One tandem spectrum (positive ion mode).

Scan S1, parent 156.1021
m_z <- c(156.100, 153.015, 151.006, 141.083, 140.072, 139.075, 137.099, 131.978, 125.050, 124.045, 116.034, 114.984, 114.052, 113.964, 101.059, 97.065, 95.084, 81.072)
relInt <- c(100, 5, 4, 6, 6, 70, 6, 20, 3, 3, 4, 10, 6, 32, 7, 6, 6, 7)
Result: Composition C8H14NO2+; not identified further. Retention 1.9 min.
Assigned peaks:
- 156.100 C8H14NO2+ precursor
- 139.075 C8H11O2+ (loss of NH3)
- 101.059 C5H9O2+ (loss of C3H5N)
- 97.065 C6H9O+ (loss of C2H5NO)

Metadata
Species: Homo sapiens
Mass spectrometer: maXis 4G
Preparation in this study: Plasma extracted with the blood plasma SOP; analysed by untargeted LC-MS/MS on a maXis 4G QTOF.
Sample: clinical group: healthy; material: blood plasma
Project: Nobel twin study blood plasma
